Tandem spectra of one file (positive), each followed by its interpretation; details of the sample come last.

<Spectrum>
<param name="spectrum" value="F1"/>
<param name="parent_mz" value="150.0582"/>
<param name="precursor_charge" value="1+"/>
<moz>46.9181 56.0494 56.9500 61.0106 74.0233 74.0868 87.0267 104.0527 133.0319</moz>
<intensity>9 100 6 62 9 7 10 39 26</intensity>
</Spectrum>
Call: [M+H]+, C5H11NO2S, C(N)(CCSC)C(=O)O, Methionine [level 2]. Belongs to Carboxylic acids and derivatives. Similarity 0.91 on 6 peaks. Eluted at 196 s. Collision energy 50.
Peak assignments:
56.0494 C3H6N+ loss of C2H6O2S
61.0106 C2H5S+ loss of C3H7NO2
74.0233 C2H4NO2+ loss of C3H8S
87.0267 C4H7S+ loss of CH5NO2
104.0527 C4H10NS+ loss of CH2O2
133.0319 C5H9O2S+ loss of NH3

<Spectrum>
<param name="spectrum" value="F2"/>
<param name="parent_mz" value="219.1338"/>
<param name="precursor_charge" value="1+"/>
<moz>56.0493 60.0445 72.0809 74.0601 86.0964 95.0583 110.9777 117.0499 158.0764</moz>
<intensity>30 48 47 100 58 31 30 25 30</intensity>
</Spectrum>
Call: Ion C9H19N2O4+, likely [M+H]+ of C9H18N2O4; structure open. Class: Carboxylic acids and derivatives. Eluted at 196 s. Collision energy 50.
Peak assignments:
56.0493 C3H6N+
60.0445 C2H6NO+
72.0809 C4H10N+
74.0601 C3H8NO+
86.0964 C5H12N+

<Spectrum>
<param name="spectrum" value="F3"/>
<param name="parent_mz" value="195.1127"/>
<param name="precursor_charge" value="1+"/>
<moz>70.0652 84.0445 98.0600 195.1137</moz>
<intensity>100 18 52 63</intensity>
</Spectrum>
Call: Composition C10H15N2O2+; not identified further. Eluted at 196 s. Collision energy 50.
Peak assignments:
70.0652 C4H8N+
84.0445 C4H6NO+
98.0600 C5H8NO+ loss of C5H7NO
195.1137 C10H15N2O2+ (precursor)

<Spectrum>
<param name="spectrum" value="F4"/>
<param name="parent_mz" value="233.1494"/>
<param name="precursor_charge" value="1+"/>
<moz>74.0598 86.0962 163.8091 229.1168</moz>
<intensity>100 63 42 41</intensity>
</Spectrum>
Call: Composition C10H21N2O4+; not identified further. Class: Carboxylic acids and derivatives. Eluted at 196 s. Collision energy 50.
Peak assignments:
74.0598 C3H8NO+
86.0962 C5H12N+

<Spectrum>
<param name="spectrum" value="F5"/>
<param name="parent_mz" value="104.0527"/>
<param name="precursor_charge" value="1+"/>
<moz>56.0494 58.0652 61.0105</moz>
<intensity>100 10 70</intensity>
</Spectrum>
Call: Ion C4H10NS+, likely [M+H]+ of C4H9NS; structure open. Eluted at 197 s. Collision energy 50.
Possible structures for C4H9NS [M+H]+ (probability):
CSCCC=N (in silico), p=17%
1-(methylsulfanylmethyl)aziridine, CSCN1CC1, p=10%
N-(methylsulfanylmethyl)ethenamine, C=CNCSC, p=5%
something else, p=68%
Peak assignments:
56.0494 C3H6N+ loss of CH4S
58.0652 C3H8N+ loss of CH2S
61.0105 C2H5S+ loss of C2H5N

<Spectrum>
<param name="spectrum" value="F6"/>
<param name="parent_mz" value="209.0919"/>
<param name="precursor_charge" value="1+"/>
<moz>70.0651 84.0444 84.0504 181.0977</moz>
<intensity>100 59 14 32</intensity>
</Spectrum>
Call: Composition C10H13N2O3+; not identified further. Class: Carboxylic acids and derivatives. Eluted at 197 s. Collision energy 50.
Possible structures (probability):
1,7-diazatricyclo[7.3.0.03,7]dodecane-2,6,8-trione, O=C1C2CCC(=O)N2C(=O)C2CCCN12 as [M+H]+, p=21%
Cyclo(Pro-Glu), O=C(O)CCC1NC(=O)C2CCCN2C1=O as [M+H-H2O]+, p=10%
PyroGlu-Pro, O=C1CCC(C(=O)N2CCCC2C(=O)O)N1 as [M+H-H2O]+, p=6%
something else, p=63%
Peak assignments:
70.0651 C4H8N+
84.0444 C4H6NO+
181.0977 C9H13N2O2+ loss of CO

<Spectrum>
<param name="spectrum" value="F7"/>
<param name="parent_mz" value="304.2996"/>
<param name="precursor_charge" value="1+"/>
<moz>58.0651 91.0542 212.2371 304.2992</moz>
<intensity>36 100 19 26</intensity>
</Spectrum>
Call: Composition C21H38N+; not identified further. Class: Benzene and substituted derivatives. Eluted at 198 s. Collision energy 50.
Peak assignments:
58.0651 C3H8N+
91.0542 C7H7+
212.2371 C14H30N+ loss of C7H8
304.2992 C21H38N+ (precursor)

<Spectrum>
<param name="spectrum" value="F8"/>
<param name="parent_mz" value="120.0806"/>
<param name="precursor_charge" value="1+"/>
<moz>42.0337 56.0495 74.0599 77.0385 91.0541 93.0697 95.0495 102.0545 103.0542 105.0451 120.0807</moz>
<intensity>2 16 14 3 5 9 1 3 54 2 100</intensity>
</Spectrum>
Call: Composition C8H10N+; not identified further. Possibly formed in the source. Eluted at 198 s. Collision energy 50.
Peak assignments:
42.0337 C2H4N+ loss of C6H6
56.0495 C3H6N+ loss of C5H4
77.0385 C6H5+ loss of C2H5N
91.0541 C7H7+ loss of CH3N
93.0697 C7H9+ loss of HCN
103.0542 C8H7+ loss of NH3
120.0807 C8H10N+ (precursor)

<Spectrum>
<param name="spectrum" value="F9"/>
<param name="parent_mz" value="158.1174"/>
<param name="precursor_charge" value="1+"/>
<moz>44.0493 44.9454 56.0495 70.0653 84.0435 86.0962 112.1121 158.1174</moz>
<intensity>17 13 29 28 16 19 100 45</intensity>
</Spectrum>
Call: Ion C8H16NO2+, likely [M+H]+ of C8H15NO2; structure open. Class: Carboxylic acids and derivatives. Eluted at 198 s. Collision energy 50.
Possible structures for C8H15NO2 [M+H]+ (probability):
2-(ethenylamino)-4-methylpentanoic acid, C=CNC(CC(C)C)C(=O)O, p=15%
2-methyl-4-(2-methylpropyl)-1,3-oxazolidin-5-one, CC(C)CC1NC(C)OC1=O, p=9%
2-(pentylideneamino)propanoic acid, CCCCC=NC(C)C(=O)O, p=6%
C=CNC(C(=O)O)C(C)CC (in silico), p=5%
something else, p=65%
Peak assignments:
44.0493 C2H6N+
56.0495 C3H6N+
70.0653 C4H8N+ loss of C4H8O2
84.0435 C4H6NO+ loss of C4H10O
86.0962 C5H12N+ loss of C3H4O2
112.1121 C7H14N+ loss of CH2O2
158.1174 C8H16NO2+ (precursor)

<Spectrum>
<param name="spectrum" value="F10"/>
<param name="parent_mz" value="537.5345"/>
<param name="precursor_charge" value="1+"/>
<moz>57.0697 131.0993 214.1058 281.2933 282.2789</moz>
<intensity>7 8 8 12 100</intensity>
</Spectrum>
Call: Composition C34H69N2O2+; not identified further. Class: Fatty Acyls. Eluted at 198 s. Collision energy 50.
Peak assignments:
57.0697 C4H9+
282.2789 C18H36NO+

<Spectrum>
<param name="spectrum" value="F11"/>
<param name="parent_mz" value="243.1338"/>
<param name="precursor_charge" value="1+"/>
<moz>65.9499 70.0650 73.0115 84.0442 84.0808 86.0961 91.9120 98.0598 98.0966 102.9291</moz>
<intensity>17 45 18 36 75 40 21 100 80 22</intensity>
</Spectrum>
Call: Composition C11H19N2O4+; not identified further. Eluted at 199 s. Collision energy 50.
Peak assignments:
70.0650 C4H8N+
84.0442 C4H6NO+
84.0808 C5H10N+
86.0961 C5H12N+
98.0598 C5H8NO+
98.0966 C6H12N+

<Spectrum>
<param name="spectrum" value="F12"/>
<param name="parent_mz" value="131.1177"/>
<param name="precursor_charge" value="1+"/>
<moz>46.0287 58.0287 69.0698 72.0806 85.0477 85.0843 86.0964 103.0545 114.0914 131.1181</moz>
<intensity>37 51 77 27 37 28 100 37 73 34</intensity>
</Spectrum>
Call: Ion C6H15N2O+, likely [M+H]+ of C6H14N2O; structure open. Class: Carboxylic acids and derivatives. Eluted at 199 s. Collision energy 50.
Possible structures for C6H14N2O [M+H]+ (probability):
N-(5-aminopentyl)formamide, NCCCCCNC=O, p=45%
something else, p=55%
Peak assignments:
46.0287 CH4NO+ loss of C5H11N
58.0287 C2H4NO+ loss of C4H11N
69.0698 C5H9+ loss of CH6N2O
72.0806 C4H10N+ loss of C2H5NO
86.0964 C5H12N+ loss of CH3NO
114.0914 C6H12NO+ loss of NH3
131.1181 C6H15N2O+ (precursor)

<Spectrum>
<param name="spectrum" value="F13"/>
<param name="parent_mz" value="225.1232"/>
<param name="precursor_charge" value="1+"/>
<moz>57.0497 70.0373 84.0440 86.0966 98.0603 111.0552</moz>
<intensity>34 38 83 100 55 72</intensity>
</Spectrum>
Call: Composition C11H17N2O3+; not identified further. Eluted at 199 s. Collision energy 50.
Peak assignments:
84.0440 C4H6NO+
86.0966 C5H12N+
98.0603 C5H8NO+
111.0552 C5H7N2O+

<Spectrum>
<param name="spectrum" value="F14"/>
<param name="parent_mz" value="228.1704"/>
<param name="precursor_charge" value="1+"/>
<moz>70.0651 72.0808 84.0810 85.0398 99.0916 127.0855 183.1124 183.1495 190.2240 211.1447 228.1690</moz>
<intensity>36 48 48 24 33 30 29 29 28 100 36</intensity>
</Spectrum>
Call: Composition C11H22N3O2+; not identified further. Eluted at 199 s. Collision energy 50.
Peak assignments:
70.0651 C4H8N+
72.0808 C4H10N+
84.0810 C5H10N+
85.0398 C3H5N2O+
99.0916 C5H11N2+
127.0855 C6H11N2O+
183.1124 C9H15N2O2+ loss of C2H7N
183.1495 C10H19N2O+ loss of CH3NO
211.1447 C11H19N2O2+ loss of NH3
228.1690 C11H22N3O2+ (precursor)

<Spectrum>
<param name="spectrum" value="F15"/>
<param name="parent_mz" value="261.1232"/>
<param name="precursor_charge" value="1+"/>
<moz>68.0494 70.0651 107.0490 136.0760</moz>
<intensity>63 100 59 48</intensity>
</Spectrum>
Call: cyclo(tyrosyl-prolyl), O=C1NC(Cc2ccc(O)cc2)C(=O)N2CCCC12 or a close isomer (C14H16N2O3, [M+H]+). Class: Carboxylic acids and derivatives. Eluted at 199 s. Collision energy 50.
Possible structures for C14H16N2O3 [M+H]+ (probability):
cyclo(tyrosyl-prolyl), O=C1NC(Cc2ccc(O)cc2)C(=O)N2CCCC12, p=38%
O=C1NC2CCCN(C2=O)C1Cc1ccc(O)cc1, p=4%
something else, p=58%
Peak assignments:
68.0494 C4H6N+
70.0651 C4H8N+
107.0490 C7H7O+
136.0760 C8H10NO+

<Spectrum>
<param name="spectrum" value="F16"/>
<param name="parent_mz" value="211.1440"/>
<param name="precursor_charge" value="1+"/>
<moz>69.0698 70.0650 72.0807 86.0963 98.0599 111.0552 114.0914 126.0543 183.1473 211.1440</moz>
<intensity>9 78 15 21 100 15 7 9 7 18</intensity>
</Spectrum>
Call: Composition C11H19N2O2+; not identified further. Class: Carboxylic acids and derivatives. Eluted at 200 s. Collision energy 50.
Peak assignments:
69.0698 C5H9+
70.0650 C4H8N+
72.0807 C4H10N+
86.0963 C5H12N+
98.0599 C5H8NO+
111.0552 C5H7N2O+
114.0914 C6H12NO+ loss of C5H7NO
126.0543 C6H8NO2+ loss of C5H11N
211.1440 C11H19N2O2+ (precursor)

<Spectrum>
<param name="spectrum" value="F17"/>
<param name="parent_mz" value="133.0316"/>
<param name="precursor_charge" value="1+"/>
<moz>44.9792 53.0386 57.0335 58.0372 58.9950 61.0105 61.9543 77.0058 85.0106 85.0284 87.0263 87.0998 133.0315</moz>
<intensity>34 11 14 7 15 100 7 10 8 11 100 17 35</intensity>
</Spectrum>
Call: Composition C5H9O2S+; not identified further. Eluted at 200 s. Collision energy 50.
Peak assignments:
44.9792 CHS+ loss of C4H8O2
53.0386 C4H5+ loss of CH4O2S
57.0335 C3H5O+ loss of C2H4OS
58.9950 C2H3S+ loss of C3H6O2
61.0105 C2H5S+ loss of C3H4O2
77.0058 C2H5OS+ loss of C3H4O
85.0106 C4H5S+ loss of CH4O2
85.0284 C4H5O2+ loss of CH4S
87.0263 C4H7S+ loss of CH2O2
133.0315 C5H9O2S+ (precursor)

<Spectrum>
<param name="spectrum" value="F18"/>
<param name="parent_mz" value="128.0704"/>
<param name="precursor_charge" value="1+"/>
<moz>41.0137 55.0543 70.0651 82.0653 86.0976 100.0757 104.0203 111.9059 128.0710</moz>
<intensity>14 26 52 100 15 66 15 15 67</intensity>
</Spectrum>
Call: Composition C6H10NO2+; not identified further. Eluted at 200 s. Collision energy 50.
Possible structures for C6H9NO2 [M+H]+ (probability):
5,6,7,7a-tetrahydro-3H-pyrrolo[1,2-c][1,3]oxazol-1-one, O=C1OCN2CCCC12, p=21%
something else, p=79%
Peak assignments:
55.0543 C4H7+ loss of C2H3NO2
70.0651 C4H8N+ loss of C2H2O2
82.0653 C5H8N+ loss of CH2O2
100.0757 C5H10NO+ loss of CO
128.0710 C6H10NO2+ (precursor)

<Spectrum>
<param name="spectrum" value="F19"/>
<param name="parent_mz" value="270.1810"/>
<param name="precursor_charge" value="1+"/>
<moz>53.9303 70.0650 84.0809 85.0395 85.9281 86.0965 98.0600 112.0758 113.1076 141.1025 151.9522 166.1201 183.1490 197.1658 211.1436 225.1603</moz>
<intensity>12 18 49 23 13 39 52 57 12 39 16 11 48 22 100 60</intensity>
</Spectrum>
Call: Ion C13H24N3O3+, likely [M+H]+ of C13H23N3O3; structure open. Class: Carboxylic acids and derivatives. Eluted at 200 s. Collision energy 50.
Peak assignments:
70.0650 C4H8N+
84.0809 C5H10N+
85.0395 C3H5N2O+
86.0965 C5H12N+
98.0600 C5H8NO+
112.0758 C6H10NO+
113.1076 C6H13N2+
141.1025 C7H13N2O+
183.1490 C10H19N2O+ loss of C3H5NO2
197.1658 C11H21N2O+ loss of C2H3NO2
211.1436 C11H19N2O2+ loss of C2H5NO
225.1603 C12H21N2O2+ loss of CH3NO

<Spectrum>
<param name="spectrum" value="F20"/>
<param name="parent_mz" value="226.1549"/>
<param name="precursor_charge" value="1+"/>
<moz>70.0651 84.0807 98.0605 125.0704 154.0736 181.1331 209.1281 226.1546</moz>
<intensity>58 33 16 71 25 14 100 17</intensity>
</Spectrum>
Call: Composition C11H20N3O2+; not identified further. Class: Carboxylic acids and derivatives. Eluted at 200 s. Collision energy 50.
Peak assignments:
70.0651 C4H8N+
84.0807 C5H10N+
98.0605 C5H8NO+
125.0704 C6H9N2O+
154.0736 C7H10N2O2+•
181.1331 C10H17N2O+ loss of CH3NO
209.1281 C11H17N2O2+ loss of NH3
226.1546 C11H20N3O2+ (precursor)

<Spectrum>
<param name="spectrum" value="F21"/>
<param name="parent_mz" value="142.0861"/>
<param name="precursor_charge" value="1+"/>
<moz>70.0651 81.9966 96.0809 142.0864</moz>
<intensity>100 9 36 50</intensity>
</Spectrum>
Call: Composition C7H12NO2+; not identified further. Eluted at 200 s. Collision energy 50.
Peak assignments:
70.0651 C4H8N+ loss of C3H4O2
96.0809 C6H10N+ loss of CH2O2
142.0864 C7H12NO2+ (precursor)

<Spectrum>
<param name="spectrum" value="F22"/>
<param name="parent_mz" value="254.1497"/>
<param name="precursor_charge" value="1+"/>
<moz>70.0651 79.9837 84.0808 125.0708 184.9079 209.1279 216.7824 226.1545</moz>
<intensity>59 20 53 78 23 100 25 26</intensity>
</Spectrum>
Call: Composition C12H20N3O3+; not identified further. Class: Carboxylic acids and derivatives. Eluted at 200 s. Collision energy 50.
Peak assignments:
70.0651 C4H8N+
84.0808 C5H10N+
125.0708 C6H9N2O+
209.1279 C11H17N2O2+ loss of CH3NO
226.1545 C11H20N3O2+ loss of CO

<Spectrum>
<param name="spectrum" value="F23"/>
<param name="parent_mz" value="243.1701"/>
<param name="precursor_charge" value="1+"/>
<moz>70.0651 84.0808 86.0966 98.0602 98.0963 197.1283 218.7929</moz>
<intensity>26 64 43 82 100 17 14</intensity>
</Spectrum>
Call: Composition C12H23N2O3+; not identified further. Eluted at 200 s. Collision energy 50.
Peak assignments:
70.0651 C4H8N+
84.0808 C5H10N+
86.0966 C5H12N+
98.0602 C5H8NO+
98.0963 C6H12N+
197.1283 C10H17N2O2+ loss of C2H6O

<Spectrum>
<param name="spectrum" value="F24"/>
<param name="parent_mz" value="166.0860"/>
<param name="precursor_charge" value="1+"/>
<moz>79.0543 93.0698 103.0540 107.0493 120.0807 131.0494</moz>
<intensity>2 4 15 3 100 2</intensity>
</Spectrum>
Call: Putatively Phenylalanine (C9H11NO2, [M+H]+): NC(Cc1ccccc1)C(=O)O. (Organic acids and derivatives / Carboxylic acids and derivatives). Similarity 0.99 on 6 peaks. Eluted at 201 s. Collision energy 50.
Peak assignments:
79.0543 C6H7+ loss of C3H5NO2
93.0698 C7H9+ loss of C2H3NO2
103.0540 C8H7+ loss of CH5NO2
107.0493 C7H7O+ loss of C2H5NO
120.0807 C8H10N+ loss of CH2O2
131.0494 C9H7O+ loss of H2O + NH3

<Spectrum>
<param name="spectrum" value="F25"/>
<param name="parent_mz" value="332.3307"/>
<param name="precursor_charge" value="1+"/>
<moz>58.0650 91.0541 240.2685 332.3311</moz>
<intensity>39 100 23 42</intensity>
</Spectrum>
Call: Benzyl-dimethyl-tetradecylammonium, CCCCCCCCCCCCCC[N+](C)(C)Cc1ccccc1 or a close isomer (C23H42N, [M]+). Class: Benzene and substituted derivatives. Eluted at 201 s. Collision energy 50.
Possible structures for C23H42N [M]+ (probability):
Benzyl-dimethyl-tetradecylammonium, CCCCCCCCCCCCCC[N+](C)(C)Cc1ccccc1, p=97%
something else, p=3%
Peak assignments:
58.0650 C3H8N+
91.0541 C7H7+
240.2685 C16H34N+ loss of C7H8
332.3311 C23H42N+ (precursor)

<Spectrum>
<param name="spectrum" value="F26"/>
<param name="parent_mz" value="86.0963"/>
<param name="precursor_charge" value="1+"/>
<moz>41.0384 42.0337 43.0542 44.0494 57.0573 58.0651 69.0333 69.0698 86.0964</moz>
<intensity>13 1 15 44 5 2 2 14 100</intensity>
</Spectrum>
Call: Composition C5H12N+; not identified further. Possibly formed in the source. Eluted at 201 s. Collision energy 50.
Peak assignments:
41.0384 C3H5+ loss of C2H7N
43.0542 C3H7+ loss of C2H5N
44.0494 C2H6N+ loss of C3H6
58.0651 C3H8N+ loss of C2H4
69.0698 C5H9+ loss of NH3
86.0964 C5H12N+ (precursor)

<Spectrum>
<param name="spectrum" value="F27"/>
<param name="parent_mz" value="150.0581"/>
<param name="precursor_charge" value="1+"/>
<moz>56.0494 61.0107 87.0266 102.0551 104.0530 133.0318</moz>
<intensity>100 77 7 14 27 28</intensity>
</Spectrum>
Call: Level 2: Methionine | C5H11NO2S | [M+H]+ | C(CSC)C(N)C(=O)O. (Organic acids and derivatives / Carboxylic acids and derivatives). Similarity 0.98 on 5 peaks. Eluted at 201 s. Collision energy 50.
Peak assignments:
56.0494 C3H6N+ loss of C2H6O2S
61.0107 C2H5S+ loss of C3H7NO2
102.0551 C4H8NO2+ loss of CH4S
104.0530 C4H10NS+ loss of CH2O2
133.0318 C5H9O2S+ loss of NH3

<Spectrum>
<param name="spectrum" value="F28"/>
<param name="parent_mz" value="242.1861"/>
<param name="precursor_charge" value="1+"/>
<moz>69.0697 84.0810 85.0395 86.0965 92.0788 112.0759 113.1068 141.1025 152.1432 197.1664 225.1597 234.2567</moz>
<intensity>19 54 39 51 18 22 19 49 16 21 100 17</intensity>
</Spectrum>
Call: Ion C12H24N3O2+, likely [M+H]+ of C12H23N3O2; structure open. Eluted at 201 s. Collision energy 50.
Possible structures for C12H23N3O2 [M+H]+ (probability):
3-(4-aminobutyl)-6-(2-methylpropyl)piperazine-2,5-dione, CC(C)CC1NC(=O)C(CCCCN)NC1=O, p=34%
3-(4-aminobutyl)-6-[(2S)-butan-2-yl]piperazine-2,5-dione, CCC(C)C1NC(=O)C(CCCCN)NC1=O (in silico), p=12%
something else, p=54%
Peak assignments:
69.0697 C5H9+
84.0810 C5H10N+
85.0395 C3H5N2O+
86.0965 C5H12N+
112.0759 C6H10NO+
113.1068 C6H13N2+
141.1025 C7H13N2O+
152.1432 C10H18N+ loss of C2H6N2O2
225.1597 C12H21N2O2+ loss of NH3

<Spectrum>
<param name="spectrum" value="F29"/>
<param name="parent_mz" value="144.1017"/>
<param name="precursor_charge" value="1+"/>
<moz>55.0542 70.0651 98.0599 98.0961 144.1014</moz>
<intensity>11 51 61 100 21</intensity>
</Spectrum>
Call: Composition C7H14NO2+; not identified further. Class: Carboxylic acids and derivatives. Eluted at 201 s. Collision energy 50.
Peak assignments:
55.0542 C4H7+ loss of C3H7NO2
70.0651 C4H8N+ loss of C3H6O2
98.0599 C5H8NO+ loss of C2H6O
98.0961 C6H12N+ loss of CH2O2
144.1014 C7H14NO2+ (precursor)

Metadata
Source: Escherichia coli
MS platform: Thermo Orbitrap Exploris 240
Material: culture supernatant
Dose: 4x MIC
Time: 4 h
Strain: clinical isolate
Title: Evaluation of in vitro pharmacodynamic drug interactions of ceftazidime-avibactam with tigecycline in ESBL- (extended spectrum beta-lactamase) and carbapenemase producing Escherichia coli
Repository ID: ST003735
